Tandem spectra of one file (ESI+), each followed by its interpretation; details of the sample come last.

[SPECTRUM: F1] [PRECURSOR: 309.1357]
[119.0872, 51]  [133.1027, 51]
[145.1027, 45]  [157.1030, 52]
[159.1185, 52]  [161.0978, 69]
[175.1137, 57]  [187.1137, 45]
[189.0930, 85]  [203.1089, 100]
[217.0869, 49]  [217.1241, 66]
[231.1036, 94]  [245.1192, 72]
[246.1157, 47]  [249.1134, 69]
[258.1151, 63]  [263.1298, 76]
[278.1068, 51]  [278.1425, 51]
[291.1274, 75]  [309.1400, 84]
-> Unassigned. tR 6.3 min.

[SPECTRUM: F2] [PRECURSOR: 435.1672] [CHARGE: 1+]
[81.0716, 40] [C6H9+]  [83.0507, 58] [C5H7O+]
[93.0716, 49] [C7H9+]  [95.0508, 57] [C6H7O+]
[107.0872, 48] [C8H11+]  [109.0664, 58] [C7H9O+]
[119.0872, 51] [C9H11+]  [123.0821, 41]
[133.1030, 42]  [135.0820, 51]
[151.0770, 45] [C9H11O2+]  [201.0932, 46] [C13H13O2+]
[269.1208, 45] [C17H17O3+]  [311.1312, 50] [C19H19O4+]
[329.1432, 45] [C19H21O5+]  [357.1357, 57] [C20H21O6+]
[375.1515, 45]  [389.1651, 41] [C21H25O7+]
[399.1452, 43]  [403.1480, 42]
[417.1599, 71] [C22H25O8+]  [435.1672, 100] [precursor]
-> Ion C22H27O9+, likely [M+H]+ of C22H26O9; structure open. tR 5.7 min.

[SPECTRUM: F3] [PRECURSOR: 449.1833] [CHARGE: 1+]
[69.0352, 63] [C4H5O+]  [81.0715, 59] [C6H9+]
[83.0508, 72] [C5H7O+]  [93.0716, 56] [C7H9+]
[95.0508, 82] [C6H7O+]  [99.0457, 60] [C5H7O2+]
[105.0716, 55] [C8H9+]  [107.0872, 80] [C8H11+]
[109.0665, 88] [C7H9O+]  [111.0458, 61] [C6H7O2+]
[119.0873, 59] [C9H11+]  [123.0822, 66]
[125.0614, 63] [C7H9O2+]  [135.0820, 58]
[137.0613, 62] [C8H9O2+]  [167.0724, 60] [C9H11O3+]
[173.0977, 57] [C12H13O+]  [311.1307, 58] [C19H19O4+]
[325.1467, 67] [C20H21O4+]  [371.1534, 62] [C21H23O6+]
[431.1712, 67]  [449.1867, 100] [precursor]
-> Composition C23H29O9+; not identified further. tR 6.4 min.

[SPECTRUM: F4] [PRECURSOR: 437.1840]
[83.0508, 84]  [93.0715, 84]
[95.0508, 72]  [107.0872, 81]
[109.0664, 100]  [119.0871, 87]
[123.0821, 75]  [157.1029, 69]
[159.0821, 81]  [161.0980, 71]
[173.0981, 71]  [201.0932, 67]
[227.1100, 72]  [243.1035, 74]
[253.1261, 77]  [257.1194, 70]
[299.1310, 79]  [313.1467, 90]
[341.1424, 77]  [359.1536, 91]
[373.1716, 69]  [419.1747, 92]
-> Unassigned. tR 6.4 min.

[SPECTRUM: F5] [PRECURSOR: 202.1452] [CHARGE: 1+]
[55.0557, 10] [C4H7+]  [67.0557, 9] [C5H7+]
[69.0350, 5] [C4H5O+]  [79.0557, 9] [C6H7+]
[81.0714, 5] [C6H9+]  [83.0871, 23] [C6H11+]
[93.0714, 7] [C7H9+]  [97.1027, 62] [C7H13+]
[107.0870, 42] [C8H11+]  [109.1026, 4]
[124.1135, 11] [C8H14N+]  [125.0975, 78] [C8H13O+]
[126.1008, 4]  [135.0818, 29]
[142.1240, 21] [C8H16NO+]  [152.1084, 9] [C9H14NO+]
[153.0924, 24] [C9H13O2+]  [157.1238, 3]
[170.1191, 100] [C9H16NO2+]  [171.1033, 4]
[171.1225, 7]
-> Ion C10H20NO3+, likely [M+H]+ of C10H19NO3; structure open. Likely class: Fatty Acyls. tR 6.1 min.
Chance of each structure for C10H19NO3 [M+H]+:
  methyl 9-amino-9-oxononanoate, COC(=O)CCCCCCCC(N)=O: 0.42
  10-amino-10-oxodecanoic acid, NC(=O)CCCCCCCCC(=O)O: 0.03
  8-amino-3,6-dimethyl-8-oxooctanoic acid, CC(CCC(C)CC(=O)O)CC(N)=O: 0.03
  something else: 0.52

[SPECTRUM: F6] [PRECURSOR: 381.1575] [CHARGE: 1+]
[83.0508, 63] [C5H7O+]  [109.0664, 62] [C7H9O+]
[157.1027, 58] [C12H13+]  [171.1185, 57] [C13H15+]
[173.0980, 71] [C12H13O+]  [187.1138, 64] [C13H15O+]
[199.1139, 59] [C14H15O+]  [201.0934, 62] [C13H13O2+]
[213.1295, 57] [C15H17O+]  [215.1087, 87] [C14H15O2+]
[229.1242, 77] [C15H17O2+]  [243.1038, 75] [C15H15O3+]
[257.1199, 83] [C16H17O3+]  [271.1358, 57] [C17H19O3+]
[275.1308, 67] [C16H19O4+]  [285.1154, 62] [C17H17O4+]
[303.1267, 92] [C17H19O5+]  [317.1422, 72] [C18H21O5+]
[335.1528, 57] [C18H23O6+]  [349.1377, 71]
[363.1481, 100] [C19H23O7+]  [381.1585, 96] [precursor]
-> Composition C19H25O8+; not identified further. tR 6.1 min.

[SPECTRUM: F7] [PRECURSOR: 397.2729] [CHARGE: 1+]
[83.0508, 6] [C5H7O+]  [98.0980, 6] [C6H12N+]
[107.0871, 6] [C8H11+]  [109.0664, 5] [C7H9O+]
[173.0977, 6] [C12H13O+]  [187.1136, 5] [C13H15O+]
[189.0929, 5] [C12H13O2+]  [203.1086, 6] [C13H15O2+]
[215.1089, 5] [C14H15O2+]  [229.1243, 5]
[231.1032, 6]  [245.1192, 5]
[259.0993, 5]  [273.1151, 7]
[279.2461, 45] [C17H31N2O+]  [280.2496, 6]
[297.2567, 18] [C17H33N2O2+]  [317.1414, 5]
[319.1215, 6]  [363.1472, 7]
[379.2628, 26] [C21H35N2O4+]  [397.2740, 100] [precursor]
-> C21H37N2O5+ fits the precursor and fragments; [M+H]+ of C21H36N2O5. Structure not assigned. tR 5.9 min.

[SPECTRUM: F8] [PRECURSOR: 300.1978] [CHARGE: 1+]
[81.0715, 2] [C6H9+]  [86.0617, 3] [C4H8NO+]
[93.0714, 2] [C7H9+]  [95.0871, 3] [C7H11+]
[99.0457, 3] [C5H7O2+]  [105.0715, 2] [C8H9+]
[107.0872, 2] [C8H11+]  [109.0664, 2] [C7H9O+]
[111.0456, 2] [C6H7O2+]  [119.0871, 2] [C9H11+]
[123.0820, 2]  [131.0871, 2] [C10H11+]
[135.0821, 3]  [163.0771, 2] [C10H11O2+]
[168.1402, 2] [C10H18NO+]  [177.0929, 2] [C11H13O2+]
[181.0878, 2]  [196.1358, 3] [C11H18NO2+]
[223.0971, 2]  [226.1612, 5] [C16H20N+]
[286.0502, 3]  [300.1993, 100] [precursor]
-> Composition C19H26NO2+; not identified further. tR 6.0 min.

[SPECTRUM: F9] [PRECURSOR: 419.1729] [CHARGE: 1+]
[83.0507, 49] [C5H7O+]  [93.0715, 47] [C7H9+]
[95.0508, 56] [C6H7O+]  [97.0665, 45] [C6H9O+]
[105.0715, 43] [C8H9+]  [107.0872, 53] [C8H11+]
[109.0665, 63] [C7H9O+]  [119.0872, 46] [C9H11+]
[121.0664, 46] [C8H9O+]  [133.1029, 46]
[135.0821, 49]  [137.0614, 44] [C8H9O2+]
[147.0822, 44] [C10H11O+]  [155.0720, 48] [C8H11O3+]
[157.1029, 44] [C12H13+]  [163.0769, 43] [C10H11O2+]
[173.0980, 46] [C12H13O+]  [313.1471, 53] [C19H21O4+]
[341.1435, 54] [C20H21O5+]  [373.1690, 46] [C21H25O6+]
[401.1604, 51]  [419.1751, 100] [precursor]
-> Composition C22H27O8+; not identified further. tR 6.4 min.

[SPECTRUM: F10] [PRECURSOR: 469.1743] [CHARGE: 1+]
[83.0506, 69] [C5H7O+]  [93.0715, 55] [C7H9+]
[95.0508, 86] [C6H7O+]  [99.0456, 57] [C5H7O2+]
[107.0871, 64] [C8H11+]  [109.0663, 100] [C7H9O+]
[111.0457, 72] [C6H7O2+]  [119.0871, 65] [C9H11+]
[121.0664, 60] [C8H9O+]  [123.0819, 58]
[153.0565, 57] [C8H9O3+]  [159.0821, 63] [C11H11O+]
[161.0979, 62] [C11H13O+]  [167.0721, 69] [C9H11O3+]
[189.0929, 56] [C12H13O2+]  [269.1201, 56] [C17H17O3+]
[271.0995, 59] [C16H15O4+]  [285.1154, 65] [C17H17O4+]
[299.1312, 56] [C18H19O4+]  [313.1100, 69]
[345.1373, 59] [C19H21O6+]  [373.1276, 60]
-> Ion C22H29O11+, likely [M+H]+ of C22H28O11; structure open. tR 5.9 min.

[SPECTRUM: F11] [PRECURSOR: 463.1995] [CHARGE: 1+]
[81.0716, 63] [C6H9+]  [83.0508, 72] [C5H7O+]
[93.0715, 60] [C7H9+]  [95.0508, 82] [C6H7O+]
[97.0665, 60] [C6H9O+]  [105.0714, 68] [C8H9+]
[107.0872, 90] [C8H11+]  [109.0666, 100] [C7H9O+]
[119.0872, 88] [C9H11+]  [121.0665, 66] [C8H9O+]
[123.0819, 72]  [125.0612, 66] [C7H9O2+]
[135.0821, 84]  [157.1027, 61] [C12H13+]
[161.0979, 69] [C11H13O+]  [163.0770, 65] [C10H11O2+]
[173.0978, 66] [C12H13O+]  [177.0929, 68] [C11H13O2+]
[189.0932, 72] [C12H13O2+]  [292.1943, 94]
[325.1472, 61] [C20H21O4+]  [445.1987, 73]
-> Composition C24H31O9+; not identified further. tR 6.3 min.

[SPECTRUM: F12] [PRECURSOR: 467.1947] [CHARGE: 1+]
[83.0508, 93] [C5H7O+]  [93.0715, 65] [C7H9+]
[95.0508, 82] [C6H7O+]  [105.0716, 70] [C8H9+]
[107.0871, 83] [C8H11+]  [109.0664, 100] [C7H9O+]
[121.0664, 64] [C8H9O+]  [123.0819, 76]
[125.0613, 66] [C7H9O2+]  [135.0821, 80]
[137.0614, 66] [C8H9O2+]  [147.0819, 76] [C10H11O+]
[151.0771, 64] [C9H11O2+]  [163.0770, 68] [C10H11O2+]
[297.1155, 67]  [311.1307, 67]
[343.1578, 79] [C20H23O5+]  [357.1372, 64] [C20H21O6+]
[371.1534, 76] [C21H23O6+]  [389.1673, 68]
[431.1723, 78]  [449.1875, 76] [C23H29O9+]
-> Composition C23H31O10+; not identified further. tR 6.4 min.

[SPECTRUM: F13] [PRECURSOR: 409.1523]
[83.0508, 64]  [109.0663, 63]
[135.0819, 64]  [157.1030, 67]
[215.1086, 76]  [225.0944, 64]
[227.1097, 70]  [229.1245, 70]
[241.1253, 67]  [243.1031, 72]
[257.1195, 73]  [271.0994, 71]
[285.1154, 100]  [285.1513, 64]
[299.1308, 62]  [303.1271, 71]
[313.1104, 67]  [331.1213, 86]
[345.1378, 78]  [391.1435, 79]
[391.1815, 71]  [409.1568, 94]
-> Unknown. tR 5.8 min.

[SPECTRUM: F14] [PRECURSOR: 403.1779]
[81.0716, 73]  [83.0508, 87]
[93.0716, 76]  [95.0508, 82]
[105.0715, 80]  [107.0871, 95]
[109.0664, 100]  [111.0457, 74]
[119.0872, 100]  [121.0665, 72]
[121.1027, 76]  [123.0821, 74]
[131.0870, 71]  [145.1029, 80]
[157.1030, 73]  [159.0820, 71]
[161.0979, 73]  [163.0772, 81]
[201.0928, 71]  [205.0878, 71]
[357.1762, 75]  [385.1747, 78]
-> Unassigned. tR 6.2 min.

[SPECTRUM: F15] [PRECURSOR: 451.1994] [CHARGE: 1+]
[69.0351, 69] [C4H5O+]  [81.0715, 74] [C6H9+]
[83.0507, 84] [C5H7O+]  [93.0715, 74] [C7H9+]
[95.0508, 94] [C6H7O+]  [105.0715, 70] [C8H9+]
[107.0871, 92] [C8H11+]  [109.0665, 100] [C7H9O+]
[119.0871, 80] [C9H11+]  [121.1027, 73]
[135.0820, 70]  [137.0612, 72] [C8H9O2+]
[159.0820, 75] [C11H11O+]  [173.0979, 75] [C12H13O+]
[189.0934, 75] [C12H13O2+]  [239.1105, 79] [C16H15O2+]
[299.1324, 70] [C18H19O4+]  [327.1640, 84] [C20H23O4+]
[355.1582, 74] [C21H23O5+]  [373.1280, 74]
[373.1729, 79]  [433.2008, 88]
-> Composition C23H31O9+; not identified further. tR 6.4 min.

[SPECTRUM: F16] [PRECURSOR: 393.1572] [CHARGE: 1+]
[107.0872, 57] [C8H11+]  [109.0664, 62] [C7H9O+]
[119.0871, 63] [C9H11+]  [157.1028, 60] [C12H13+]
[173.0980, 61] [C12H13O+]  [185.0980, 59] [C13H13O+]
[199.1139, 62] [C14H15O+]  [213.0939, 57] [C14H13O2+]
[227.1098, 82] [C15H15O2+]  [229.1249, 61] [C15H17O2+]
[241.1256, 67] [C16H17O2+]  [255.1043, 70] [C16H15O3+]
[269.1201, 82] [C17H17O3+]  [273.1154, 58] [C16H17O4+]
[287.1309, 73] [C17H19O4+]  [315.1261, 80] [C18H19O5+]
[329.1432, 79] [C19H21O5+]  [333.1382, 70] [C18H21O6+]
[347.1528, 69] [C19H23O6+]  [361.1369, 65]
[375.1477, 85] [C20H23O7+]  [393.1602, 100] [precursor]
-> Composition C20H25O8+; not identified further. tR 6.4 min.

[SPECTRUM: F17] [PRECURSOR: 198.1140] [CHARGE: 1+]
[91.0558, 23] [C7H7+]  [93.0715, 7] [C7H9+]
[95.0872, 4]  [107.0871, 6] [C8H11+]
[110.0617, 4]  [121.0664, 4] [C8H9O+]
[124.0773, 100] [C7H10NO+]  [125.0806, 6]
[135.1184, 4]  [137.0977, 3]
[138.0928, 20] [C8H12NO+]  [139.0769, 6] [C8H11O2+]
[166.0881, 14] [C9H12NO2+]  [179.1085, 5]
[198.1145, 40] [precursor]
-> Composition C10H16NO3+; not identified further. tR 5.6 min.

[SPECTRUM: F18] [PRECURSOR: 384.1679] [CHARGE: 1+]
[109.0665, 67] [C7H9O+]  [119.0870, 57] [C9H11+]
[157.1030, 57] [C12H13+]  [159.0821, 57] [C11H11O+]
[173.0981, 71] [C12H13O+]  [175.0773, 57] [C11H11O2+]
[201.0931, 71] [C13H13O2+]  [203.1091, 68] [C13H15O2+]
[215.1093, 66] [C14H15O2+]  [219.1035, 59] [C13H15O3+]
[229.0887, 58]  [231.1041, 62] [C14H15O3+]
[243.1041, 60] [C15H15O3+]  [247.0979, 61]
[261.1148, 64] [C15H17O4+]  [289.1114, 84] [C16H17O5+]
[303.1269, 65] [C17H19O5+]  [307.1226, 65] [C16H19O6+]
[321.1379, 80] [C17H21O6+]  [349.1326, 100] [C18H21O7+]
[349.1693, 64]  [367.1391, 79]
-> Composition C18H26NO8+; not identified further. tR 5.8 min.

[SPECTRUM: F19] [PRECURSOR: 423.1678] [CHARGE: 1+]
[83.0507, 82] [C5H7O+]  [95.0508, 68] [C6H7O+]
[107.0871, 71] [C8H11+]  [109.0664, 95] [C7H9O+]
[119.0870, 68] [C9H11+]  [145.1027, 65]
[157.1029, 66] [C12H13+]  [173.0977, 67] [C12H13O+]
[211.1144, 72] [C15H15O+]  [215.1089, 73] [C14H15O2+]
[239.1100, 65] [C16H15O2+]  [241.1254, 67] [C16H17O2+]
[257.1198, 77] [C16H17O3+]  [271.1357, 69] [C17H19O3+]
[285.1155, 88] [C17H17O4+]  [299.1311, 87] [C18H19O4+]
[317.1421, 73] [C18H21O5+]  [327.1265, 91] [C19H19O5+]
[345.1376, 100] [C19H21O6+]  [359.1519, 74] [C20H23O6+]
[405.1559, 94]  [423.1659, 96] [precursor]
-> Composition C21H27O9+; not identified further. tR 6.1 min.

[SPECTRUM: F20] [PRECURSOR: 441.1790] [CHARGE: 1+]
[83.0508, 72] [C5H7O+]  [95.0508, 77] [C6H7O+]
[107.0871, 65] [C8H11+]  [109.0664, 89] [C7H9O+]
[123.0821, 68]  [135.0818, 66]
[161.0981, 67] [C11H13O+]  [213.0943, 68] [C14H13O2+]
[215.1089, 93] [C14H15O2+]  [231.1037, 74] [C14H15O3+]
[243.1041, 70] [C15H15O3+]  [257.1205, 80] [C16H17O3+]
[285.1157, 82]  [299.1311, 71] [C18H19O4+]
[303.1268, 71] [C17H19O5+]  [317.1424, 72] [C18H21O5+]
[327.1264, 76] [C19H19O5+]  [345.1369, 100] [C19H21O6+]
[363.1481, 86] [C19H23O7+]  [391.1445, 83] [C20H23O8+]
[405.1541, 76]  [423.1683, 84] [C21H27O9+]
-> Ion C21H29O10+, likely [M+H]+ of C21H28O10; structure open. tR 6.2 min.

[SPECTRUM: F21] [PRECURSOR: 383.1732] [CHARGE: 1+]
[109.0664, 82] [C7H9O+]  [119.0871, 88] [C9H11+]
[135.0821, 76]  [159.0822, 85] [C11H11O+]
[173.0981, 84] [C12H13O+]  [189.0930, 94] [C12H13O2+]
[201.0932, 78] [C13H13O2+]  [203.1088, 86] [C13H15O2+]
[217.0882, 86] [C13H13O3+]  [217.1242, 82] [C14H17O2+]
[231.1036, 88] [C14H15O3+]  [245.1196, 96] [C15H17O3+]
[259.1358, 93] [C16H19O3+]  [273.1150, 82] [C16H17O4+]
[287.1310, 94] [C17H19O4+]  [291.1276, 75]
[301.1468, 75] [C18H21O4+]  [305.1420, 89] [C17H21O5+]
[319.1578, 83] [C18H23O5+]  [347.1528, 94] [C19H23O6+]
[349.1314, 78] [C18H21O7+]  [365.1642, 100] [C19H25O7+]
-> Ion C19H27O8+, likely [M+H]+ of C19H26O8; structure open. tR 5.9 min.

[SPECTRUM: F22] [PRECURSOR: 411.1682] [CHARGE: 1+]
[83.0508, 81] [C5H7O+]  [109.0664, 83] [C7H9O+]
[119.0871, 68] [C9H11+]  [173.0977, 68] [C12H13O+]
[185.0983, 66] [C13H13O+]  [189.0928, 66] [C12H13O2+]
[199.1141, 67] [C14H15O+]  [203.1088, 66] [C13H15O2+]
[213.0938, 75] [C14H13O2+]  [227.1095, 79] [C15H15O2+]
[241.1247, 72] [C16H17O2+]  [245.1195, 68] [C15H17O3+]
[255.1046, 71]  [269.1203, 63] [C17H17O3+]
[273.1152, 77] [C16H17O4+]  [287.1312, 87] [C17H19O4+]
[301.1103, 67] [C17H17O5+]  [315.1261, 96] [C18H19O5+]
[333.1372, 100] [C18H21O6+]  [347.1524, 82] [C19H23O6+]
[375.1460, 68]  [393.1569, 91] [C20H25O8+]
-> Ion C20H27O9+, likely [M+H]+ of C20H26O9; structure open. tR 6.2 min.

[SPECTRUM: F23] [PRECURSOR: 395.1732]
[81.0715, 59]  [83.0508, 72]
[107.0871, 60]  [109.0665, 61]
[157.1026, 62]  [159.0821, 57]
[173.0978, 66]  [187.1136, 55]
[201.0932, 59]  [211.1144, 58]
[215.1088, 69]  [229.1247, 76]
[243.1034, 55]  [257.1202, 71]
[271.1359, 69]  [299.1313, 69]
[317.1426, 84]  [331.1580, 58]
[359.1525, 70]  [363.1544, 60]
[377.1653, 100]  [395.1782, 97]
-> Not annotated. tR 6.2 min.

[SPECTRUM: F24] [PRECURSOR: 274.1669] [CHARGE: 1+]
[59.0507, 11] [C3H7O+]  [101.0612, 95] [C5H9O2+]
[109.0663, 19] [C7H9O+]  [111.0456, 41] [C6H7O2+]
[111.0819, 57] [C7H11O+]  [113.0612, 100] [C6H9O2+]
[123.1183, 10] [C9H15+]  [147.1183, 14] [C11H15+]
[151.1133, 22] [C10H15O+]  [157.1028, 9] [C12H13+]
[169.1241, 25] [C10H17O2+]  [175.1135, 27] [C12H15O+]
[183.1395, 11] [C11H19O2+]  [193.1243, 93] [C12H17O2+]
[194.1277, 9]  [203.1087, 15] [C13H15O2+]
[211.1346, 55] [C12H19O3+]  [215.1084, 10]
[221.1194, 60] [C13H17O3+]  [239.1300, 95] [C13H19O4+]
[240.1339, 10]  [257.1405, 46] [C13H21O5+]
-> Composition C13H24NO5+; not identified further. tR 6.1 min.

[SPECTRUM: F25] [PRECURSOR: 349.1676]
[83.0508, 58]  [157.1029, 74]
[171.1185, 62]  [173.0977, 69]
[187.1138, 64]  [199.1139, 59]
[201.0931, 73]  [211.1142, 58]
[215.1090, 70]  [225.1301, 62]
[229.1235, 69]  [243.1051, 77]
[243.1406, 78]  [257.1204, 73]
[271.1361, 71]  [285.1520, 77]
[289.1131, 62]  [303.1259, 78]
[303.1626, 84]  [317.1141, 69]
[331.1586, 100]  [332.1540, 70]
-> Unknown. tR 5.9 min.

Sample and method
Listed for the study as a whole: Synechococcus, environmental samples
Instrument: Q Exactive
Run details: method: Pos mode, MS2; material: marine DOM
Study: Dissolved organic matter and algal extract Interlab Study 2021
